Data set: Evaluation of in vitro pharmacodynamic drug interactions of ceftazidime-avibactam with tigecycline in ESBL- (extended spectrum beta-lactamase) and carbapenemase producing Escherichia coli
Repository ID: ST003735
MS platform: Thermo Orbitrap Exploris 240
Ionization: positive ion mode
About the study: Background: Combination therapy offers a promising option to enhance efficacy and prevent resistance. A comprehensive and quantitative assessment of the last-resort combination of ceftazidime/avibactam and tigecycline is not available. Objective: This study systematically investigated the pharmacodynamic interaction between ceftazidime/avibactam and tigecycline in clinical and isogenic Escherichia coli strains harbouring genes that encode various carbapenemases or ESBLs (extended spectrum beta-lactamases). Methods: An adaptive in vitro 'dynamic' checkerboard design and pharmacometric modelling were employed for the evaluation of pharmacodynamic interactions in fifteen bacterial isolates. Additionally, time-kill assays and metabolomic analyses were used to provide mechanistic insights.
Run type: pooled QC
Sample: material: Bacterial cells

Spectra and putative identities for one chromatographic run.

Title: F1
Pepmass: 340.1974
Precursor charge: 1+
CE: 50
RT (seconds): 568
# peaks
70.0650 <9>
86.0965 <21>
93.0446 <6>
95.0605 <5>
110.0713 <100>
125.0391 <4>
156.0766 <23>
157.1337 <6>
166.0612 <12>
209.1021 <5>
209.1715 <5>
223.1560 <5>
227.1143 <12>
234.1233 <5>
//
Fragments: 156.0766 C6H10N3O2+, 110.0713 C5H8N3+. Ion C15H26N5O4+, likely [M+H]+ of C15H25N5O4; structure open. Likely class: Polypeptides.
Chance of each structure for C15H25N5O4 [M+H]+: CCC(C)C(N)C(=O)NC(Cc1cnc[nH]1)C(=O)NC(C)C(=O)O: 46% | CC(C)CC(N)C(=O)NC(Cc1cnc[nH]1)C(=O)NC(C)C(=O)O: 4% | none of these: 50%

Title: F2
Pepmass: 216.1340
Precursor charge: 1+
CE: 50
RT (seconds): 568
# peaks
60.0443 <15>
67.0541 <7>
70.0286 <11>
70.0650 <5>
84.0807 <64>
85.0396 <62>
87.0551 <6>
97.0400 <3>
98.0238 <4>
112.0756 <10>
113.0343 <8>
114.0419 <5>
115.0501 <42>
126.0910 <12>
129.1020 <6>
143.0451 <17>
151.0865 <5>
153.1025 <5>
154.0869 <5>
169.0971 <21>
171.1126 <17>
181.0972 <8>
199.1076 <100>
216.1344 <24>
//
Ion formula C9H18N3O3+; adduct and structure open. Likely class: Carboxylic acids and derivatives.

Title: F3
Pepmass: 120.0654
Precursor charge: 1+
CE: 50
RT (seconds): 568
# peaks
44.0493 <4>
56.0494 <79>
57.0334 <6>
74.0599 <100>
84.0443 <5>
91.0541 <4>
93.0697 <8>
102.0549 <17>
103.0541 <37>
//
Main product ions: 102.0549 C4H8NO2+, 84.0443 C4H6NO+, 74.0599 C3H8NO+, 57.0334 C3H5O+, 56.0494 C3H6N+, 44.0493 C2H6N+. Ion C4H10NO3+, likely [M+H]+ of C4H9NO3; structure open. Likely class: Carboxylic acids and derivatives.
Chance of each structure for C4H9NO3 [M+H]+: threonine, CC(O)C(N)C(=O)O: 16% | none of these: 84%

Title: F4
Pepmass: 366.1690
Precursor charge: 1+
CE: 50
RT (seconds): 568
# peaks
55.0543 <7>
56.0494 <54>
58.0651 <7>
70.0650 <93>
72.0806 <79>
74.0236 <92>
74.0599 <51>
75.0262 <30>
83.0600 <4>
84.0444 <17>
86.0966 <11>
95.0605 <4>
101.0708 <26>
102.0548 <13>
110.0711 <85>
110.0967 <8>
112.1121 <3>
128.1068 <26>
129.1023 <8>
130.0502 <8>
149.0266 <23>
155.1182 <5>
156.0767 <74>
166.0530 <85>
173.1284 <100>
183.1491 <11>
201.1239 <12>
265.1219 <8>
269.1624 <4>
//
Main product ions: 173.1284 C8H17N2O2+, 74.0236 C2H4NO2+, 70.0650 C4H8N+. Ion C14H28N3O6S+, likely [M+H]+ of C14H27N3O6S; structure open.
Chance of each structure for C14H27N3O6S [M+H]+: CC(C)C(NC(=O)C(N)C(C)O)C(=O)NC(CCS(C)=O)C(=O)O (in silico): 18% | none of these: 82%

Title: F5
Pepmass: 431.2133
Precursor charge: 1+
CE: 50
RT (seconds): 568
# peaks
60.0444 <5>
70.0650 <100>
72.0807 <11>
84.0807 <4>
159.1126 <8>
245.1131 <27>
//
Peaks explained: 245.1131 C10H17N2O5+, 70.0650 C4H8N+. Ion C18H31N4O8+, likely [M+H]+ of C18H30N4O8; structure open.
Chance of each structure for C18H30N4O8 [M+H]+: CC(C)C(NC(=O)C(N)CO)C(=O)N1CCCC1C(=O)NC(CCC(=O)O)C(=O)O (in silico): 15% | none of these: 85%

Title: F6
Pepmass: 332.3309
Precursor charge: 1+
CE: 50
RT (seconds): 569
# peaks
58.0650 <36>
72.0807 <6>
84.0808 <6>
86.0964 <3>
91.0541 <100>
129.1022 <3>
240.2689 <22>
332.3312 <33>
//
Fragments: 240.2689 C16H34N+, 91.0541 C7H7+, 84.0808 C5H10N+, 72.0807 C4H10N+, 58.0650 C3H8N+. Ion formula C23H42N+; adduct and structure open. Likely class: Benzene and substituted derivatives.

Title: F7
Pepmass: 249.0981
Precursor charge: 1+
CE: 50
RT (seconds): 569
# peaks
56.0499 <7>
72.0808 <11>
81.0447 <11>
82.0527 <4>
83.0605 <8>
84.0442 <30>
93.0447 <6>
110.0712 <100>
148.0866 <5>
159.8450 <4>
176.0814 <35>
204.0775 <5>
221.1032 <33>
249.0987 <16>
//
Main product ions: 221.1032 C10H13N4O2+, 176.0814 C9H10N3O+, 110.0712 C5H8N3+, 84.0442 C4H6NO+. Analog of Cyclo(his-pro) (O=C1NC(Cc2cnc[nH]2)C(=O)N2CCCC12); mass difference +13.9793, +O -H2. Ion C11H13N4O3+, neutral C11H12N4O3. Suggests CH2 oxidized to a carbonyl. The scaffold is a hypothesis.

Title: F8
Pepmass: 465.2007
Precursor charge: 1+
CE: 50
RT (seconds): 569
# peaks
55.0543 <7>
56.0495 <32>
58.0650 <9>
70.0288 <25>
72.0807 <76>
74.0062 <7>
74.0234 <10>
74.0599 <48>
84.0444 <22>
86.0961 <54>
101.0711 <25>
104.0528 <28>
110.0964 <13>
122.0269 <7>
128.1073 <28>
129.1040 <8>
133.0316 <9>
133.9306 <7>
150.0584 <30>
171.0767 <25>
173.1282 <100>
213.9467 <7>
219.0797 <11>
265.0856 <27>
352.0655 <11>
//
Fragment formulas: 173.1282 C8H17N2O2+, 72.0807 C4H10N+. Ion C18H33N4O8S+, likely [M+H]+ of C18H32N4O8S; structure open.
Chance of each structure for C18H32N4O8S [M+H]+: CSCCC(NC(=O)C(CC(=O)O)NC(=O)C(NC(=O)C(N)C(C)O)C(C)C)C(=O)O (in silico): 6% | CSCCC(NC(=O)CC(NC(=O)C(NC(=O)C(N)C(C)O)C(C)C)C(=O)O)C(=O)O (in silico): 5% | none of these: 89%

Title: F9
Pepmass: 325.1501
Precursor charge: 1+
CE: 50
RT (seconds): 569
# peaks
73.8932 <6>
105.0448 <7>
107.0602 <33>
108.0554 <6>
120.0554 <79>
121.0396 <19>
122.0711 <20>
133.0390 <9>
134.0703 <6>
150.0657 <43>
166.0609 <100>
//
Ion formula C14H21N4O5+; adduct and structure open.

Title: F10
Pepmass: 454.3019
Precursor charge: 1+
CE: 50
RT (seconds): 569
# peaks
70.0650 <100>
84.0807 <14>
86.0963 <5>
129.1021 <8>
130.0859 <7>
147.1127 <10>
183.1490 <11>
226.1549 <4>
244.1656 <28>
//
Peaks explained: 244.1656 C11H22N3O3+, 70.0650 C4H8N+. Ion formula C22H40N5O5+; adduct and structure open. Likely class: Polypeptides.

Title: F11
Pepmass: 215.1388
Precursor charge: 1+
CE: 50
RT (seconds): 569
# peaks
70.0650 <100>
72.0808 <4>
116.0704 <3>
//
Ion formula C10H19N2O3+; adduct and structure open. Likely class: Carboxylic acids and derivatives. Possibly formed in the source.

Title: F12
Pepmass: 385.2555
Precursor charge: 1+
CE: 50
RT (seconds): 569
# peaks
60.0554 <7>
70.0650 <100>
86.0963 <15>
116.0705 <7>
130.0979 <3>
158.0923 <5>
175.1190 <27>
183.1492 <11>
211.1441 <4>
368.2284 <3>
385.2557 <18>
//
Ion C17H33N6O4+, likely [M+H]+ of C17H32N6O4; structure open. Likely class: Polypeptides.
Chance of each structure for C17H32N6O4 [M+H]+: prolylisoleucylarginine, CCC(C)C(NC(=O)C1CCCN1)C(=O)NC(CCCN=C(N)N)C(=O)O: 34% | Pro-Leu-Arg, CC(C)CC(NC(=O)C1CCCN1)C(=O)NC(CCCN=C(N)N)C(=O)O: 5% | none of these: 61%

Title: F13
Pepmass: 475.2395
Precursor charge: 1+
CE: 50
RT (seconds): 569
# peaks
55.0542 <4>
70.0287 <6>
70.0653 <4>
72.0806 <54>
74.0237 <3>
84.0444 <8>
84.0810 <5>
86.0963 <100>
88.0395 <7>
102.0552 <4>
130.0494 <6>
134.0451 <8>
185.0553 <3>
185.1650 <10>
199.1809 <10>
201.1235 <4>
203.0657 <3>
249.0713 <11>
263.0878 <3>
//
Assigned ions: 249.0713 C8H13N2O7+, 185.1650 C10H21N2O+, 86.0963 C5H12N+, 72.0806 C4H10N+. Ion C20H35N4O9+, likely [M+H]+ of C20H34N4O9; structure open. Likely class: Polypeptides.

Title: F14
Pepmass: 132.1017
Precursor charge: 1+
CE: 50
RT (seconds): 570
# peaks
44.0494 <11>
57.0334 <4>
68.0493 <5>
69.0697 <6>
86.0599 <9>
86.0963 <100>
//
Losses: CH2O2 (formic acid (or H2O + CO)) to 86.0963, C4H8O2 (C4H8O2) to 44.0494. Diagnostic: 86.0963 leucine/isoleucine immonium. Formula C6H13NO2, ion [M+H]+. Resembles Leucine (CC(C)CC(N)C(=O)O) but not peak for peak; possibly an isomer. Could also be Norleucine (CCCCC(N)C(=O)O). Class: Carboxylic acids and derivatives.

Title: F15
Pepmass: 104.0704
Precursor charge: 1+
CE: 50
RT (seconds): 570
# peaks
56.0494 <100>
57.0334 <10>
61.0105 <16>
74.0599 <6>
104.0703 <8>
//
Assigned ions: 74.0599 C3H8NO+, 57.0334 C3H5O+, 56.0494 C3H6N+. Ion formula C4H10NO2+; adduct and structure open.

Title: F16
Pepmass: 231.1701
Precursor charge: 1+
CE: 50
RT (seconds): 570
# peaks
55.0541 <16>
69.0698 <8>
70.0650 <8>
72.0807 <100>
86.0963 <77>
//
Peaks explained: 86.0963 C5H12N+, 72.0807 C4H10N+, 70.0650 C4H8N+, 55.0541 C4H7+. [M+H]+, C11H22N2O3, CCC(C)C(NC(=O)C(N)C(C)C)C(=O)O, ValylIsoleucine [level 2] Isomers are not excluded.

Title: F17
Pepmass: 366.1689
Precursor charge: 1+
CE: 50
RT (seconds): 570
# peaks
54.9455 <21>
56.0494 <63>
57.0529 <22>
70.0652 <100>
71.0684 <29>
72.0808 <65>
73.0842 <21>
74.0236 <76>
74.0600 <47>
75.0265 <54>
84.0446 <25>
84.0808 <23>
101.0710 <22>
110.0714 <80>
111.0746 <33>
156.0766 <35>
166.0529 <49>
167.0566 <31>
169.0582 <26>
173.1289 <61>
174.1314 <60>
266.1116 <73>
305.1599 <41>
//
Main product ions: 110.0714 C5H8N3+, 74.0236 C2H4NO2+, 72.0808 C4H10N+, 70.0652 C4H8N+. Ion C14H28N3O6S+, likely [M+H]+ of C14H27N3O6S; structure open. Likely class: Polypeptides.
Chance of each structure for C14H27N3O6S [M+H]+: CC(C)C(NC(=O)C(N)C(C)O)C(=O)NC(CCS(C)=O)C(=O)O (in silico): 18% | none of these: 82%

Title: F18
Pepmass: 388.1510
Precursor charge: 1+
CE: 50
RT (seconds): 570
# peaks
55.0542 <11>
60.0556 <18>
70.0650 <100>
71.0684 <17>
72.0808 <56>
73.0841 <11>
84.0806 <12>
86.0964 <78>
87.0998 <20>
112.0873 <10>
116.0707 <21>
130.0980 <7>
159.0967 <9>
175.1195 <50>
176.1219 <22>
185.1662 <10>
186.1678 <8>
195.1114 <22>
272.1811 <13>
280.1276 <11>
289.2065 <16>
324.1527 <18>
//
Fragment formulas: 175.1195 C9H16N2Na+, 86.0964 C5H12N+, 72.0808 C4H10N+, 70.0650 C4H8N+. Ion C14H27N3NaO6S+, likely [M+Na]+ of C14H27N3O6S; structure open.
